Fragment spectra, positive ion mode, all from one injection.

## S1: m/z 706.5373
weak, <25%: 60.0817 [C3H10N+]; 71.0737; 98.9848; 125.0004 [C2H6O4P+]; 706.5393 [C38H77NO8P+ (precursor)]
strong, >25%: 86.0972 [C5H12N+]; 184.0740 [C5H15NO4P+]
Call: Lipid: PC 30:0 (C38H76NO8P, [M+H]+). Elutes at 4.2 min.

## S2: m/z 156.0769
weak, <25%: 69.0456 [C3H5N2+ loss of C3H5NO2]; 81.0453 [C4H5N2+ loss of C2H5NO2]; 83.0499 [C5H7O+ loss of CH3N3O]; 114.0669 [C4H8N3O+ loss of C2H2O]
strong, >25%: 58.0661 [C3H8N+ loss of C3H2N2O2]; 72.0816 [C4H10N+ loss of C2N2O2]; 98.0482; 110.0720 [C5H8N3+ loss of CH2O2]; 139.0746 [C6H9N3O+•]; 156.0799
Call: Ion C6H10N3O2+, likely [M+H]+ of C6H9N3O2; structure open. Elutes at 4.4 min.
Structure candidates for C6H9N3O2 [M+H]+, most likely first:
  histidine, NC(Cc1c[nH]cn1)C(=O)O 36%
  other 64%

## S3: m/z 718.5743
weak, <25%: 57.0708 [C4H9+]; 60.0817 [C3H10N+]; 67.0551; 69.0708; 81.0707 [C6H9+]; 95.0863 [C7H11+]; 125.0004 [C2H6O4P+]; 577.5205 [C37H69O4+ loss of C3H12NO3P]
strong, >25%: 86.0972 [C5H12N+]; 184.0740 [C5H15NO4P+]
Call: ether phosphatidylcholine; PC O-32:1; C40H80NO7P; [M+H]+. Only the total of carbons and double bonds is known. Elutes at 4.3 min.

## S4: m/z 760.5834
weak, <25%: 60.0817 [C3H10N+]; 71.0738; 98.9848; 104.1077; 125.0004 [C2H6O4P+]
strong, >25%: 86.0972 [C5H12N+]; 184.0740 [C5H15NO4P+]
Call: phosphatidylcholine; PC 34:1; C42H82NO8P; [M+H]+. Elutes at 4.4 min.

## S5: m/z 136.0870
weak, <25%: 54.0347 [C3H4N+ loss of C4H6N2]; 68.0503 [C4H6N+ loss of C3H4N2]; 91.0548; 95.0611 [C5H7N2+ loss of C2H3N]; 96.0688; 108.0813; 119.0357; 119.0610 [C7H7N2+ loss of NH3]
strong, >25%: 109.0768 [C6H9N2+ loss of HCN]; 136.0873 [C7H10N3+ (precursor)]
Call: Ion formula C7H10N3+; adduct and structure open. Elutes at 4.3 min.

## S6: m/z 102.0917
weak, <25%: 56.0504 [C3H6N+ loss of C2H6O]; 58.0661 [C3H8N+ loss of C2H4O]; 60.0453 [C2H6NO+ loss of C3H6]; 60.0646; 72.0816 [C4H10N+ loss of CH2O]; 74.0973 [C4H12N+ loss of CO]; 85.0291; 87.0685
strong, >25%: 74.0609 [C3H8NO+ loss of C2H4]; 102.0921 [C5H12NO+ (precursor)]
Call: Ion formula C5H12NO+; adduct and structure open. Likely class: Carboxylic acids and derivatives. Elutes at 4.2 min.

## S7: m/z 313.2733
weak, <25%: 57.0344 [C3H5O+]; 67.0552 [C5H7+]; 81.0707 [C6H9+]; 83.0863 [C6H11+]; 85.1019 [C6H13+]; 91.0547 [C7H7+]; 95.0861 [C7H11+]
strong, >25%: 57.0708 [C4H9+]; 71.0864 [C5H11+]; 313.2742 [C19H37O3+ (precursor)]
Call: Ion formula C19H37O3+; adduct and structure open. Likely class: Glycerolipids. Elutes at 4.4 min.

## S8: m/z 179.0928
weak, <25%: 56.0140 [C2H2NO+ loss of C6H9N3]; 68.0503 [C4H6N+ loss of C4H5N3O]; 96.0564 [C4H6N3+ loss of C4H5NO]; 97.0404 [C4H5N2O+ loss of C4H6N2]; 110.0721 [C5H8N3+ loss of C3H3NO]; 120.0563 [C6H6N3+ loss of C2H5NO]; 125.0158
strong, >25%: 95.0611 [C5H7N2+ loss of C3H4N2O]; 137.0827 [C6H9N4+ loss of C2H2O]; 179.0934 [C8H11N4O+ (precursor)]
Call: Ion formula C8H11N4O+; adduct and structure open. Likely class: Azoles. Elutes at 4.4 min.

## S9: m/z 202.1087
weak, <25%: 79.0299 [C4H3N2+ loss of C6H9N3]; 93.0453 [C5H5N2+ loss of C5H7N3]; 95.0612 [C5H7N2+ loss of C5H5N3]; 121.0641; 134.0721 [C7H8N3+ loss of C3H4N2]; 162.0907; 179.0932
strong, >25%: 120.0562 [C6H6N3+ loss of C4H6N2]; 161.0827 [C8H9N4+ loss of C2H3N]; 202.1099 [C10H12N5+ (precursor)]
Call: Ion formula C10H12N5+; adduct and structure open. Elutes at 4.5 min.

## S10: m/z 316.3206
weak, <25%: 57.0709 [C4H9+]; 70.0658; 71.0864 [C5H11+]; 85.1018 [C6H13+]; 88.0765; 102.0922; 106.0869
strong, >25%: 316.3216 [C19H42NO2+ (precursor)]
Call: Ion formula C19H42NO2+; adduct and structure open. Elutes at 4.5 min.

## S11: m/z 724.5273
weak, <25%: 69.0707 [C5H9+]; 105.0705 [C8H9+]
strong, >25%: 67.0551 [C5H7+]; 79.0551 [C6H7+]; 81.0707 [C6H9+]; 91.0550 [C7H7+]; 93.0706 [C7H9+]; 95.0862 [C7H11+]; 361.2744 [C23H37O3+]; 364.2620 [C18H39NO4P+]
Call: Ion formula C41H75NO7P+; adduct and structure open. Likely class: Glycerophospholipids. Elutes at 4.5 min.

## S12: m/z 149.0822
weak, <25%: 68.0503 [C4H6N+ loss of C3H3N3]; 79.0300 [C4H3N2+ loss of C3H6N2]; 81.0456 [C4H5N2+ loss of C3H4N2]; 107.0608 [C6H7N2+ loss of CH2N2]; 108.0563 [C5H6N3+ loss of C2H3N]; 140.0825
strong, >25%: 67.0300 [C3H3N2+ loss of C4H6N2]; 108.0693 [C6H8N2+•]; 122.0718 [C6H8N3+ loss of HCN]; 149.0822 [C7H9N4+ (precursor)]
Call: Ion formula C7H9N4+; adduct and structure open. Elutes at 4.5 min.

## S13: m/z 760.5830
weak, <25%: 60.0817 [C3H10N+]; 71.0738; 98.9848; 125.0003 [C2H6O4P+]
strong, >25%: 86.0971 [C5H12N+]; 184.0739 [C5H15NO4P+]
Call: PC 34:1, C42H82NO8P, [M+H]+; phosphatidylcholine by its class-specific fragments. Elutes at 4.5 min.

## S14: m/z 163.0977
weak, <25%: 95.0609 [C5H7N2+ loss of C3H4N2]; 98.0720; 136.0874 [C7H10N3+ loss of HCN]; 140.0824
strong, >25%: 54.0348 [C3H4N+ loss of C5H7N3]; 81.0455 [C4H5N2+ loss of C4H6N2]; 82.0534; 122.0719 [C6H8N3+ loss of C2H3N]; 123.0797 [C6H9N3+•]; 163.0983 [C8H11N4+ (precursor)]
Call: Ion formula C8H11N4+; adduct and structure open. Elutes at 4.2 min.

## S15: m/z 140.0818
weak, <25%: 57.0457 [C2H5N2+ loss of C4H5NO]; 57.9356; 58.0296 [C2H4NO+ loss of C4H6N2]; 71.0612; 81.0454; 116.9724
strong, >25%: 98.0720 [C4H8N3+ loss of C2H2O]; 99.0560 [C4H7N2O+ loss of C2H3N]; 122.0718 [C6H8N3+ loss of H2O]; 140.0822 [C6H10N3O+ (precursor)]
Call: Ion formula C6H10N3O+; adduct and structure open. Likely class: Organonitrogen compounds. Elutes at 4.5 min.

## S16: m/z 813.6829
weak, <25%: 60.0817 [C3H10N+]; 71.0738; 98.9848; 104.1076; 125.0004 [C2H6O4P+]
strong, >25%: 86.0972 [C5H12N+]; 184.0740 [C5H15NO4P+]
Call: Level 3: SM 42:2;O2 | C47H93N2O6P | [M+H]+. Elutes at 4.2 min.

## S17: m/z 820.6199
weak, <25%: 60.0817 [C3H10N+]; 67.0551; 71.0738; 98.9848; 104.1079; 125.0005 [C2H6O4P+]; 679.5655; 820.6168 [C48H87NO7P+ (precursor)]
strong, >25%: 86.0972 [C5H12N+]; 184.0740 [C5H15NO4P+]
Call: [M+H]+ of PC O-40:6, C48H86NO7P (rule-based lipid annotation). Elutes at 4.3 min.

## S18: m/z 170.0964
weak, <25%: 69.0708; 83.0610; 92.0502 [C6H6N+ loss of C6H6]; 93.0581 [C6H7N+•]; 98.0714; 124.0874; 128.1439; 133.0764; 143.0859 [C11H11+ loss of HCN]
strong, >25%: 170.0970 [C12H12N+ (precursor)]
Call: Ion formula C12H12N+; adduct and structure open. Likely class: Benzene and substituted derivatives. Elutes at 4.4 min.

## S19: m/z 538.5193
weak, <25%: 67.0552 [C5H7+]; 69.9303; 82.0659 [C5H8N+]; 252.2686; 282.2791; 301.7688; 453.7237; 502.4974; 520.5060
strong, >25%: 264.2693 [C18H34N+]
Call: [M+H]+ of Cer 18:1;O2/16:0, C34H67NO3 (rule-based lipid annotation). Elutes at 4.3 min.

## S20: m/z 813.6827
weak, <25%: 60.0817 [C3H10N+]; 71.0738; 98.9848; 104.1077; 125.0003 [C2H6O4P+]; 185.0774
strong, >25%: 86.0972 [C5H12N+]; 184.0739 [C5H15NO4P+]
Call: [M+H]+ of SM 42:2;O2, C47H93N2O6P (rule-based lipid annotation). Elutes at 4.4 min.

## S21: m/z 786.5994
weak, <25%: 60.0817 [C3H10N+]; 71.0738; 98.9848; 125.0003 [C2H6O4P+]
strong, >25%: 86.0972 [C5H12N+]; 184.0739 [C5H15NO4P+]
Call: PC 36:2, C44H84NO8P, [M+H]+; phosphatidylcholine by its class-specific fragments. Elutes at 4.4 min.

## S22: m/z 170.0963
weak, <25%: 59.0612; 65.0395 [C5H5+ loss of C7H7N]; 72.0816; 81.0451; 83.0611; 92.0503 [C6H6N+ loss of C6H6]; 93.0580 [C6H7N+•]; 98.0719; 124.0874
strong, >25%: 170.0970 [C12H12N+ (precursor)]
Call: Ion formula C12H12N+; adduct and structure open. Likely class: Benzene and substituted derivatives. Elutes at 4.2 min.

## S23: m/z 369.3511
weak, <25%: 67.0551 [C5H7+]; 105.0705 [C8H9+]; 107.0861 [C8H11+]
strong, >25%: 81.0707 [C6H9+]; 95.0862 [C7H11+]; 109.1018 [C8H13+]; 135.1172 [C10H15+]; 147.1173 [C11H15+]; 161.1330 [C12H17+]; 369.3523 [C27H45+ (precursor)]
Call: Ion formula C27H45+; adduct and structure open. Likely class: Steroids and steroid derivatives. Elutes at 4.4 min.

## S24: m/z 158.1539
weak, <25%: 56.0504 [C3H6N+ loss of C6H14O]; 57.0707 [C4H9+ loss of C5H11NO]; 69.0706 [C5H9+ loss of C4H11NO]; 70.0660 [C4H8N+ loss of C5H12O]; 71.0790; 86.0970 [C5H12N+ loss of C4H8O]; 102.0557
strong, >25%: 102.0921 [C5H12NO+ loss of C4H8]; 112.1126 [C7H14N+ loss of C2H6O]; 158.1544 [C9H20NO+ (precursor)]
Call: Ion C9H20NO+, likely [M+H]+ of C9H19NO; structure open. Elutes at 4.3 min.

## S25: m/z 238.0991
weak, <25%: 67.0552 [C5H7+ loss of C8H10ClNO]; 69.9642; 96.8643; 152.0266 [C8H7ClN+ loss of C5H10O]; 163.0316 [C10H8Cl+ loss of C3H9NO]
strong, >25%: 125.0158 [C7H6Cl+ chlorobenzyl]; 179.0624 [C11H12Cl+ loss of C2H5NO]; 207.0578 [C12H12ClO+ loss of CH5N]; 220.0893 [C13H15ClN+ loss of H2O]; 238.1000 [C13H17ClNO+ (precursor)]
Call: Best structure, with high confidence: Ketamine, CNC1(c2ccccc2Cl)CCCCC1=O (C13H16ClNO, [M+H]+). Likely class: Benzene and substituted derivatives. Elutes at 4.5 min.
Structure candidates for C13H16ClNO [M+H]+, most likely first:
  Ketamine, CNC1(c2ccccc2Cl)CCCCC1=O 94%
  other 6%

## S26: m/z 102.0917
weak, <25%: 56.0504 [C3H6N+ loss of C2H6O]; 58.0660 [C3H8N+ loss of C2H4O]; 59.0739; 60.0453 [C2H6NO+ loss of C3H6]; 60.0646; 72.0817 [C4H10N+ loss of CH2O]; 74.0973 [C4H12N+ loss of CO]; 85.0292
strong, >25%: 74.0609 [C3H8NO+ loss of C2H4]; 102.0921 [C5H12NO+ (precursor)]
Call: Ion formula C5H12NO+; adduct and structure open. Likely class: Carboxylic acids and derivatives. Elutes at 4.4 min.

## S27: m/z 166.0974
weak, <25%: 83.0611 [C4H7N2+ loss of C4H5NO]; 84.0450; 103.0550; 107.0612 [C6H7N2+ loss of C2H5NO]; 125.0716 [C6H9N2O+ loss of C2H3N]; 142.9676; 148.0876
strong, >25%: 120.0813; 124.0875 [C6H10N3+ loss of C2H2O]; 166.0980 [C8H12N3O+ (precursor)]
Call: Ion C8H12N3O+, likely [M+H]+ of C8H11N3O; structure open. Elutes at 4.2 min.

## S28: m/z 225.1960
weak, <25%: 55.0551 [C4H7+ loss of C9H18N2O]; 61.0405; 83.0863 [C6H11+ loss of C7H14N2O]; 126.0190; 143.1184 [C7H15N2O+ loss of C6H10]; 179.0932; 183.0883; 208.0615
strong, >25%: 100.1127 [C6H14N+ loss of C7H11NO]; 225.1968 [C13H25N2O+ (precursor)]
Call: Best structure, with high confidence: Dicyclohexylurea, O=C(NC1CCCCC1)NC1CCCCC1 (C13H24N2O, [M+H]+). Likely class: Organic carbonic acids and derivatives. Elutes at 4.4 min.
Structure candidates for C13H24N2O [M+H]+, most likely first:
  Dicyclohexylurea, O=C(NC1CCCCC1)NC1CCCCC1 97%
  other 3%

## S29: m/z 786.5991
weak, <25%: 60.0817 [C3H10N+]; 71.0738; 98.9848; 125.0003 [C2H6O4P+]
strong, >25%: 86.0972 [C5H12N+]; 184.0739 [C5H15NO4P+]
Call: PC 36:2, C44H84NO8P, [M+H]+; phosphatidylcholine by its class-specific fragments. Only the total of carbons and double bonds is known. Elutes at 4.5 min.

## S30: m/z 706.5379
weak, <25%: 60.0817 [C3H10N+]; 71.0738; 98.9848; 125.0003 [C2H6O4P+]; 706.5389 [C38H77NO8P+ (precursor)]
strong, >25%: 86.0971 [C5H12N+]; 184.0739 [C5H15NO4P+]
Call: Lipid: PC 30:0 (C38H76NO8P, [M+H]+). Elutes at 4.4 min.

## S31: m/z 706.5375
weak, <25%: 60.0817 [C3H10N+]; 71.0738; 98.9848; 125.0003 [C2H6O4P+]; 706.5378 [C38H77NO8P+ (precursor)]
strong, >25%: 86.0971 [C5H12N+]; 184.0739 [C5H15NO4P+]
Call: Level 3: PC 30:0 | C38H76NO8P | [M+H]+. Sum composition; the individual chains are not resolved. Elutes at 4.6 min.

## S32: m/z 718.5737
weak, <25%: 60.0817 [C3H10N+]; 71.0738; 98.9848; 125.0003 [C2H6O4P+]; 577.5204; 718.5743 [C40H81NO7P+ (precursor)]
strong, >25%: 86.0972 [C5H12N+]; 184.0739 [C5H15NO4P+]
Call: ether phosphatidylcholine; PC O-32:1; C40H80NO7P; [M+H]+. Elutes at 4.5 min.

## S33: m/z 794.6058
weak, <25%: 57.0708; 60.0817 [C3H10N+]; 67.0551; 81.0707 [C6H9+]; 91.0550 [C7H7+]; 95.0862 [C7H11+]; 125.0004 [C2H6O4P+]; 653.5504 [C36H78O7P+ loss of C10H7N]
strong, >25%: 86.0972 [C5H12N+]; 184.0740 [C5H15NO4P+]
Call: [M+H]+ of PC O-38:5, C46H84NO7P (rule-based lipid annotation). Elutes at 4.2 min.

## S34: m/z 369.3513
weak, <25%: 67.0551 [C5H7+]; 105.0705 [C8H9+]; 119.0860 [C9H11+]; 135.1173 [C10H15+]
strong, >25%: 81.0707 [C6H9+]; 95.0862 [C7H11+]; 109.1018 [C8H13+]; 147.1173 [C11H15+]; 161.1329 [C12H17+]; 369.3523 [C27H45+ (precursor)]
Call: Ion formula C27H45+; adduct and structure open. Likely class: Steroids and steroid derivatives. Elutes at 4.5 min.

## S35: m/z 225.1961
weak, <25%: 55.0551 [C4H7+ loss of C9H18N2O]; 61.0406; 70.0388; 83.0862 [C6H11+ loss of C7H14N2O]; 125.0156; 137.0826; 143.1184 [C7H15N2O+ loss of C6H10]; 208.0611
strong, >25%: 100.1128 [C6H14N+ loss of C7H11NO]; 225.1967 [C13H25N2O+ (precursor)]
Call: Best structure, with high confidence: Dicyclohexylurea, O=C(NC1CCCCC1)NC1CCCCC1 (C13H24N2O, [M+H]+). Likely class: Organic carbonic acids and derivatives. Elutes at 4.3 min.
Structure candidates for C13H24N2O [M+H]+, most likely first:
  Dicyclohexylurea, O=C(NC1CCCCC1)NC1CCCCC1 96%
  other 4%

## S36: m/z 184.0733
weak, <25%: 60.0816 [C3H10N+ loss of C2H5O4P]; 71.0738; 72.0816 [C4H10N+ loss of CH5O4P]; 73.0848; 97.0766; 98.9847 [H4O4P+ loss of C5H11N]; 104.1079
strong, >25%: 86.0972 [C5H12N+ loss of H3PO4]; 125.0004 [C2H6O4P+ loss of C3H9N]; 184.0740 [C5H15NO4P+ (precursor)]
Call: Ion formula C5H15NO4P+; adduct and structure open. May be an in-source fragment. Elutes at 4.3 min.

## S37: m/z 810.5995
weak, <25%: 60.0817 [C3H10N+]; 71.0738; 98.9849 [H4O4P+]; 104.1077; 125.0003 [C2H6O4P+]; 810.6006 [C46H85NO8P+ (precursor)]
strong, >25%: 86.0972 [C5H12N+]; 184.0739 [C5H15NO4P+]
Call: [M+H]+ of PC 38:4, C46H84NO8P (rule-based lipid annotation). Elutes at 4.5 min.

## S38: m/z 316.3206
weak, <25%: 57.0707 [C4H9+]; 66.9874; 70.0661; 71.0862 [C5H11+]; 88.0765; 106.0869; 238.1287; 298.3095; 308.2879
strong, >25%: 316.3214 [C19H42NO2+ (precursor)]
Call: Ion formula C19H42NO2+; adduct and structure open. Elutes at 4.3 min.

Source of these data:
Sample origin: Mus musculus
Mass spectrometer: Q Exactive Plus
Study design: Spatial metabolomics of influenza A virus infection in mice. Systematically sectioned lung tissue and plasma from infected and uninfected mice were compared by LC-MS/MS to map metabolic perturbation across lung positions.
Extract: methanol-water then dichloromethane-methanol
Latitude and longitude as deposited: 35.19 N, 97.44 W
Health: healthy
Material: lung tissue
Method: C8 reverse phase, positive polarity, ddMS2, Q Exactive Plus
Treatment: uninfected control
Title: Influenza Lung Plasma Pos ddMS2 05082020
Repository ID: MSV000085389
